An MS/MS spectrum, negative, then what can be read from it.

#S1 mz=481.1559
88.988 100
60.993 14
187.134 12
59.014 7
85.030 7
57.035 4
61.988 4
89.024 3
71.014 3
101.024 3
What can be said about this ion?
Ion formula probably C19H29O14-. Estimated probability 0.51. Energy setting: 27.5.
Annotated peaks: 187.134 = C10H19O3- | 88.988 = C2HO4- | 85.030 = C4H5O2- | 60.993 = CHO3- | 59.014 = C2H3O2-

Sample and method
Study organism: Begonia cucullata
Instrument: Q Exactive
Data set: Reference metabolome of Begonia cucullata, several tissues, redundant spectra removed
